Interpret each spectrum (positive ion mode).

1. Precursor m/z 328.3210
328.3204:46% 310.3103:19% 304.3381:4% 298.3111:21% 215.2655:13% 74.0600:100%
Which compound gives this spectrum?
Ion formula C20H42NO2+; adduct and structure open. (p = 1.00). RT = 2.2 min.
Peaks: 328.3204 C20H42NO2+ precursor; 310.3103 C20H40NO+ loss of H2O; 298.3111 C19H40NO+ loss of CH2O; 74.0600 C3H8NO+

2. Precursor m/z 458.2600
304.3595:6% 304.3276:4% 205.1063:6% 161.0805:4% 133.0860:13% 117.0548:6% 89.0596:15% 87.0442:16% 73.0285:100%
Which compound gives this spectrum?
Likely formula C19H36O11 ([M+NH4]+, ion C19H40NO11+). (p = 0.94). RT = 2.4 min.
Peaks: 205.1063 C9H17O5+; 161.0805 C7H13O4+; 133.0860 C6H13O3+; 117.0548 C5H9O3+; 89.0596 C4H9O2+; 87.0442 C4H7O2+; 73.0285 C3H5O2+

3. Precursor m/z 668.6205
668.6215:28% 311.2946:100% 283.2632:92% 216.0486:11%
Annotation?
Ion formula probably C41H82NO5+. RT = 2.6 min.
Peaks: 668.6215 C41H82NO5+ precursor; 311.2946 C20H39O2+; 283.2632 C18H35O2+

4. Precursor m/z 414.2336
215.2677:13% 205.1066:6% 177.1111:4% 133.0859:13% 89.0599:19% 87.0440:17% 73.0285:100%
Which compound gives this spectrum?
Likely formula C17H32O10 ([M+NH4]+, ion C17H36NO10+). (p = 0.95). RT = 2.4 min.
Peaks: 205.1066 C9H17O5+; 133.0859 C6H13O3+; 89.0599 C4H9O2+; 87.0440 C4H7O2+; 73.0285 C3H5O2+

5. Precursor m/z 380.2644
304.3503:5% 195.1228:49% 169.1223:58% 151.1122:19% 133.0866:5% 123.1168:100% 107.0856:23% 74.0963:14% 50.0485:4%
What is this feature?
The ion is best explained as C18H38NO7+. RT = 2.6 min.
Peaks: 195.1228 C8H19O5+; 169.1223 C10H17O2+; 151.1122 C10H15O+; 133.0866 C6H13O3+; 123.1168 C9H15+; 107.0856 C8H11+

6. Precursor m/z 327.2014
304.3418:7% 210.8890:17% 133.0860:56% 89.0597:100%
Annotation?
[M+H]+ of C14H30O8: heptaethylene glycol, OCCOCCOCCOCCOCCOCCOCCO. (p = 0.95). RT = 1.9 min.
Structure candidates for C14H30O8 [M+H]+, most likely first: heptaethylene glycol, OCCOCCOCCOCCOCCOCCOCCO, p=0.95; not listed, p=0.05
Peaks: 133.0860 C6H13O3+; 89.0597 C4H9O2+

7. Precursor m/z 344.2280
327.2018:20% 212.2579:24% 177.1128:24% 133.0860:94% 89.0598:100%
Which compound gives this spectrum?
[M+NH4]+ of C14H30O8: heptaethylene glycol, OCCOCCOCCOCCOCCOCCOCCO. (p = 0.94). RT = 1.9 min.
Structure candidates for C14H30O8 [M+NH4]+, most likely first: heptaethylene glycol, OCCOCCOCCOCCOCCOCCOCCO, p=0.94; not listed, p=0.06
Peaks: 327.2018 C14H31O8+ loss of NH3; 177.1128 C8H17O4+; 133.0860 C6H13O3+; 89.0598 C4H9O2+

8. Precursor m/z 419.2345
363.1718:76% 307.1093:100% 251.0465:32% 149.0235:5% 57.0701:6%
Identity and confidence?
Ion formula C24H36O4P+; adduct and structure open. Possibly formed in the source. (p = 0.99). RT = 2.4 min.
Peaks: 363.1718 C20H28O4P+ loss of C4H8; 307.1093 C16H20O4P+; 251.0465 C12H12O4P+; 57.0701 C4H9+

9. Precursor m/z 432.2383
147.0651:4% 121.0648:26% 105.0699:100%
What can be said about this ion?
Ion formula C24H34NO6+; adduct and structure open. (p = 1.00). RT = 2.6 min.
Peaks: 147.0651 C6H11O4+; 121.0648 C8H9O+; 105.0699 C8H9+

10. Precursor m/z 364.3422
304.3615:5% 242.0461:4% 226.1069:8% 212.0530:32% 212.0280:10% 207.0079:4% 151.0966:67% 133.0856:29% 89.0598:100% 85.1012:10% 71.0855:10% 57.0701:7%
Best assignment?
Likely formula C20H42O4 ([M+NH4]+, ion C20H46NO4+). (p = 0.93). RT = 2.3 min.
Structure candidates for C20H42O4 [M+NH4]+, most likely first: 2-[2-(2-tetradecoxyethoxy)ethoxy]ethanol, CCCCCCCCCCCCCCOCCOCCOCCO, p=0.59; not listed, p=0.41
Peaks: 151.0966 C6H15O4+; 85.1012 C6H13+; 71.0855 C5H11+; 57.0701 C4H9+

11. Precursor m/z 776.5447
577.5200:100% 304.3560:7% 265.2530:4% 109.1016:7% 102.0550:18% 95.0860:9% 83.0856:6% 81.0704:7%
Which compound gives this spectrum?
Likely formula C41H78NO10P ([M+H]+, ion C41H79NO10P+). (p = 0.97). RT = 1.9 min.
Structure candidates for C41H78NO10P [M+H]+, most likely first: CCCCCCCCC=CCCCCCCCC(=O)OC(COC(=O)CCCCCCCCCCCCCCC)COP(=O)(O)OCCNCC(=O)O, p=0.30; not listed, p=0.70
Peaks: 577.5200 C37H69O4+; 265.2530 C18H33O+; 109.1016 C8H13+; 102.0550 C4H8NO2+; 95.0860 C7H11+; 83.0856 C6H11+; 81.0704 C6H9+

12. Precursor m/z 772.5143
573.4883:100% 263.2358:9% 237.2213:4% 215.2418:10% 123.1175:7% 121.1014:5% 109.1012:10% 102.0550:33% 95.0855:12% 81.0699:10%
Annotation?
Lipid PS 35:3 (C41H74NO10P, [M+H]+); chains and positions are not fixed. (p = 0.93). RT = 1.9 min.
Peaks: 573.4883 C37H65O4+; 263.2358 C18H31O+; 237.2213 C16H29O+; 123.1175 C9H15+; 121.1014 C9H13+; 109.1012 C8H13+; 102.0550 C4H8NO2+; 95.0855 C7H11+; 81.0699 C6H9+

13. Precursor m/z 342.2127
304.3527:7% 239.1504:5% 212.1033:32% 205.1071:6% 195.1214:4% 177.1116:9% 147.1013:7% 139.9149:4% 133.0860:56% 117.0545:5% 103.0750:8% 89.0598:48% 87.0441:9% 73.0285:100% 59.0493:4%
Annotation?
Likely formula C14H28O8 ([M+NH4]+, ion C14H32NO8+). (p = 0.96). RT = 2.5 min.
Structure candidates for C14H28O8 [M+NH4]+, most likely first: COCCOCCOCCOCCOCCOCCOC=O, p=0.17; not listed, p=0.83
Peaks: 177.1116 C8H17O4+; 147.1013 C7H15O3+; 133.0860 C6H13O3+; 117.0545 C5H9O3+; 103.0750 C5H11O2+; 89.0598 C4H9O2+; 87.0441 C4H7O2+; 73.0285 C3H5O2+; 59.0493 C3H7O+

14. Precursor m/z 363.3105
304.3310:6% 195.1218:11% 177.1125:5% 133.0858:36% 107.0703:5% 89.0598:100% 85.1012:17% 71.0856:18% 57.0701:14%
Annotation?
C20H42O5, [M+H]+: 3,6,9,12-Tetraoxatetracosan-1-ol or an isomer (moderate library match). CCCCCCCCCCCCOCCOCCOCCOCCO Branching and double-bond position are not determined by this spectrum. RT = 2.2 min.
Peaks: 195.1218 C8H19O5+; 107.0703 C4H11O3+; 85.1012 C6H13+; 71.0856 C5H11+; 57.0701 C4H9+

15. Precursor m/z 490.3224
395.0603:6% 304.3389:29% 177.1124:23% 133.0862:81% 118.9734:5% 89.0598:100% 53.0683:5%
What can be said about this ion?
Likely formula C21H44O11 ([M+NH4]+, ion C21H48NO11+). (p = 0.97). RT = 1.9 min.
Structure candidates for C21H44O11 [M+NH4]+, most likely first: COCCOCCOCCOCCOCCOCCOCCOCCOCCOCCO, p=0.30; OCCOCCOCCOCCOCCCOCCOCCOCCOCCOCCO (in silico), p=0.03; CC(O)COCCOCCOCCOCCOCCOCCOCCOCCOCCO, p=0.03; not listed, p=0.64
Peaks: 177.1124 C8H17O4+; 133.0862 C6H13O3+; 89.0598 C4H9O2+

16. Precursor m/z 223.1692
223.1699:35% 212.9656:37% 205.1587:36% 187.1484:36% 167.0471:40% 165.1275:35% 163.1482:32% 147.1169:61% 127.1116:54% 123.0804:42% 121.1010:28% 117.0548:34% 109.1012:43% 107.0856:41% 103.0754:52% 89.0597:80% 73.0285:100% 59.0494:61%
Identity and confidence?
Likely formula C14H22O2 ([M+H]+, ion C14H23O2+). (p = 0.98). RT = 2.6 min.
Peaks: 223.1699 C14H23O2+ precursor; 205.1587 C14H21O+ loss of H2O; 187.1484 C14H19+ loss of 2 H2O; 165.1275 C11H17O+ loss of C3H6O; 163.1482 C12H19+ loss of C2H4O2; 147.1169 C11H15+ loss of C3H8O2; 127.1116 C8H15O+ loss of C6H8O; 123.0804 C8H11O+; 121.1010 C9H13+; 109.1012 C8H13+; 107.0856 C8H11+; 103.0754 C5H11O2+; 73.0285 C3H5O2+; 59.0494 C3H7O+

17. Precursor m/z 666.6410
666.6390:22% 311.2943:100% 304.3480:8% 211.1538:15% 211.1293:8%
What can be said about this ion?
Ion formula C42H84NO4+; adduct and structure open. (p = 0.91). RT = 2.3 min.
Structure candidates for C42H84NO4 [M]+, most likely first: dimethylbis[2-(octadecanoyloxy)ethyl]azanium, CCCCCCCCCCCCCCCCCC(=O)OCC[N+](C)(C)CCOC(=O)CCCCCCCCCCCCCCCCC, p=0.37; not listed, p=0.63
Peaks: 666.6390 C42H84NO4+ precursor; 311.2943 C20H39O2+

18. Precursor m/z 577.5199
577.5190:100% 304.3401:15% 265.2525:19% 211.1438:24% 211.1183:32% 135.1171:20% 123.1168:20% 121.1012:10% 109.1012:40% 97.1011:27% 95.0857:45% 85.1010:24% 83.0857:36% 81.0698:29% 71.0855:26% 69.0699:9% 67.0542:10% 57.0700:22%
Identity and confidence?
Ion formula C37H69O4+; adduct and structure open. (p = 1.00). RT = 1.9 min.
Peaks: 577.5190 C37H69O4+ precursor; 265.2525 C18H33O+; 135.1171 C10H15+; 123.1168 C9H15+; 121.1012 C9H13+; 109.1012 C8H13+; 97.1011 C7H13+; 95.0857 C7H11+; 85.1010 C6H13+; 83.0857 C6H11+; 81.0698 C6H9+; 71.0855 C5H11+; 69.0699 C5H9+; 67.0542 C5H7+; 57.0700 C4H9+

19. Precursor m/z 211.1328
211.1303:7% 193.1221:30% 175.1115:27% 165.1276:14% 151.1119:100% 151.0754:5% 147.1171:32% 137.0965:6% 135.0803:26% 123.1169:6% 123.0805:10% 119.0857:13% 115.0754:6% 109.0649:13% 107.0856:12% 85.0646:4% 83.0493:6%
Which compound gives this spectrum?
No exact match. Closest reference: 3-hydroxy-4-decenoic acid, CCCCCC=CC(O)CC(=O)O ([M+H-H2O]+ 169.1223), shifted by +42.0106 (+C2H2O). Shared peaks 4, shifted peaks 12. That gives C12H19O3+. The formula is firmer than the structure. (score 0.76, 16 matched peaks). RT = 2.5 min.
Peaks: 193.1221 C12H17O2+ loss of H2O; 175.1115 C12H15O+ loss of 2 H2O; 165.1276 C11H17O+ loss of CH2O2; 151.1119 C10H15O+ loss of C2H4O2; 151.0754 C9H11O2+ loss of C3H8O; 137.0965 C9H13O+ loss of C3H6O2; 135.0803 C9H11O+ loss of C3H8O2; 123.1169 C9H15+ loss of C3H4O3; 123.0805 C8H11O+ loss of C4H8O2; 109.0649 C7H9O+; 107.0856 C8H11+; 85.0646 C5H9O+; 83.0493 C5H7O+

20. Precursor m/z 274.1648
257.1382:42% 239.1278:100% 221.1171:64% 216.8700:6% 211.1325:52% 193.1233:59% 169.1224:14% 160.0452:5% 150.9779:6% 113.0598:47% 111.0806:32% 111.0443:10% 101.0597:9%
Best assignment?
Ion formula C13H24NO5+; adduct and structure open. (p = 1.00). RT = 2.4 min.
Peaks: 257.1382 C13H21O5+ loss of NH3; 239.1278 C13H19O4+ loss of H2O + NH3; 221.1171 C13H17O3+ loss of 2 H2O + NH3; 211.1325 C12H19O3+ loss of CH5NO2; 193.1233 C12H17O2+ loss of CH7NO3; 169.1224 C10H17O2+; 113.0598 C6H9O2+; 111.0806 C7H11O+; 111.0443 C6H7O2+; 101.0597 C5H9O2+

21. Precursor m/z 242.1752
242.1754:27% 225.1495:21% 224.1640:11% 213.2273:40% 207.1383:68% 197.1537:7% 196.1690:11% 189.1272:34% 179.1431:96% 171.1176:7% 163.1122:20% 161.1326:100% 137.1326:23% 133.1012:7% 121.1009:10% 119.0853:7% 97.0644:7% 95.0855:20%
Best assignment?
Ion formula C13H24NO3+; adduct and structure open. (p = 0.99). RT = 2.5 min.
Peaks: 242.1754 C13H24NO3+ precursor; 225.1495 C13H21O3+ loss of NH3; 224.1640 C13H22NO2+ loss of H2O; 207.1383 C13H19O2+ loss of H2O + NH3; 197.1537 C12H21O2+ loss of CH3NO; 196.1690 C12H22NO+ loss of CH2O2; 189.1272 C13H17O+ loss of 2 H2O + NH3; 179.1431 C12H19O+ loss of CH5NO2; 171.1176 C13H15+ loss of H9NO3; 163.1122 C11H15O+ loss of C2H9NO2; 161.1326 C12H17+ loss of CH7NO3; 137.1326 C10H17+; 133.1012 C10H13+; 121.1009 C9H13+; 119.0853 C9H11+; 97.0644 C6H9O+; 95.0855 C7H11+

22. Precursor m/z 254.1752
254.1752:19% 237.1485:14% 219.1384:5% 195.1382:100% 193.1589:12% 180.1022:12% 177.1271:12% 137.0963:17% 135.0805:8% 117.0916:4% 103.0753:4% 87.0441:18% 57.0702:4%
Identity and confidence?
Ion formula C14H24NO3+; adduct and structure open. (p = 0.99). RT = 2.6 min.
Peaks: 254.1752 C14H24NO3+ precursor; 237.1485 C14H21O3+ loss of NH3; 219.1384 C14H19O2+ loss of H2O + NH3; 195.1382 C12H19O2+ loss of C2H5NO; 193.1589 C13H21O+ loss of CH3NO2; 180.1022 C10H14NO2+ loss of C4H10O; 177.1271 C12H17O+ loss of C2H7NO2; 137.0963 C9H13O+; 135.0805 C9H11O+; 117.0916 C6H13O2+; 103.0753 C5H11O2+; 87.0441 C4H7O2+; 57.0702 C4H9+

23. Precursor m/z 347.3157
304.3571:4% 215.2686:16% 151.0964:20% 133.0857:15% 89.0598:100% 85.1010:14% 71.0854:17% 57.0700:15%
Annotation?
Likely formula C20H42O4 ([M+H]+, ion C20H43O4+). Likely class: Organooxygen compounds. (p = 0.96). RT = 2.3 min.
Structure candidates for C20H42O4 [M+H]+, most likely first: 2-[2-(2-tetradecoxyethoxy)ethoxy]ethanol, CCCCCCCCCCCCCCOCCOCCOCCO, p=0.54; not listed, p=0.46
Peaks: 151.0964 C6H15O4+; 85.1010 C6H13+; 71.0854 C5H11+; 57.0700 C4H9+

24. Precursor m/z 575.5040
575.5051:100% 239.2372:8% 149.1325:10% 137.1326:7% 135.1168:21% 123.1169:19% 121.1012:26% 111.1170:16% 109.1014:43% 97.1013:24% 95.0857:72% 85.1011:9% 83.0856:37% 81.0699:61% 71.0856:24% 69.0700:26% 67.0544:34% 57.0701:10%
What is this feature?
Ion formula C37H67O4+; adduct and structure open. (p = 0.99). RT = 1.9 min.
Peaks: 575.5051 C37H67O4+ precursor; 239.2372 C16H31O+; 149.1325 C11H17+; 137.1326 C10H17+; 135.1168 C10H15+; 123.1169 C9H15+; 121.1012 C9H13+; 111.1170 C8H15+; 109.1014 C8H13+; 97.1013 C7H13+; 95.0857 C7H11+; 85.1011 C6H13+; 83.0856 C6H11+; 81.0699 C6H9+; 71.0856 C5H11+; 69.0700 C5H9+; 67.0544 C5H7+; 57.0701 C4H9+

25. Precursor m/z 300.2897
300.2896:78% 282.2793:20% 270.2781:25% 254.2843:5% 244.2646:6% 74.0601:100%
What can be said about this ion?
Likely formula C18H37NO2 ([M+H]+, ion C18H38NO2+). (p = 0.70). RT = 2.3 min.
Peaks: 300.2896 C18H38NO2+ precursor; 282.2793 C18H36NO+ loss of H2O; 270.2781 C17H36NO+ loss of CH2O; 254.2843 C17H36N+ loss of CH2O2; 244.2646 C15H34NO+ loss of C3H4O; 74.0601 C3H8NO+

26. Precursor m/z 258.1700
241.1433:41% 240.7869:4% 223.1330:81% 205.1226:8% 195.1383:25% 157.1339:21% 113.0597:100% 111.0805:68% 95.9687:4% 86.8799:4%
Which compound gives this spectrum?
Ion formula C13H24NO4+; adduct and structure open. (p = 1.00). RT = 2.4 min.
Peaks: 241.1433 C13H21O4+ loss of NH3; 223.1330 C13H19O3+ loss of H2O + NH3; 205.1226 C13H17O2+ loss of 2 H2O + NH3; 195.1383 C12H19O2+ loss of CH5NO2; 113.0597 C6H9O2+; 111.0805 C7H11O+

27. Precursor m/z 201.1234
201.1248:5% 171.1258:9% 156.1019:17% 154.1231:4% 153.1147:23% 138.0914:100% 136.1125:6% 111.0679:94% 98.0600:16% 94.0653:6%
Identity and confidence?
Ion formula probably C9H17N2O3+. (p = 0.84). RT = 2.5 min.
Peaks: 201.1248 C9H17N2O3+ precursor; 156.1019 C8H14NO2+ loss of CH3NO; 138.0914 C8H12NO+ loss of CH5NO2; 98.0600 C5H8NO+; 94.0653 C6H8N+

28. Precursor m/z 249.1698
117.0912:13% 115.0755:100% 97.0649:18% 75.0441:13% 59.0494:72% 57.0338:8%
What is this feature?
Likely formula C12H24O5 ([M+H]+, ion C12H25O5+). Likely class: Organooxygen compounds. (p = 0.98). RT = 2.5 min.
Peaks: 117.0912 C6H13O2+; 115.0755 C6H11O2+; 97.0649 C6H9O+; 75.0441 C3H7O2+; 59.0494 C3H7O+; 57.0338 C3H5O+

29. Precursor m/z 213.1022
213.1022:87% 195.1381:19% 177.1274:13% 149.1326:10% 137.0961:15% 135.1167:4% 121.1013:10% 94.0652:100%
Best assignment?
[M+H]+ of C13H12N2O: 1,3-Diphenylurea, O=C(Nc1ccccc1)Nc1ccccc1. (p = 1.00). RT = 2.5 min.
Structure candidates for C13H12N2O [M+H]+, most likely first: 1,3-Diphenylurea, O=C(Nc1ccccc1)Nc1ccccc1, p=1.00; not listed, p=0.00
Peaks: 213.1022 C13H13N2O+ precursor; 94.0652 C6H8N+

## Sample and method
Organism or sample type: Komagataella phaffii
Mass spectrometer: Q Exactive HF
Preparation in this study: Yeast lipid extract; 2D LC with HILIC (BEH Amide) void volume passed to RP (HSS T3) column; Q Exactive HF, data-dependent MS/MS, positive mode.
Method: 2D HILIC-RP LC-MS/MS, positive mode, Q Exactive HF, data-dependent
Material: yeast cells lipid extract
Project: Komagataella phaffii lipids 2D RP HILIC
Keywords: yeast, RP, HILIC, lipids
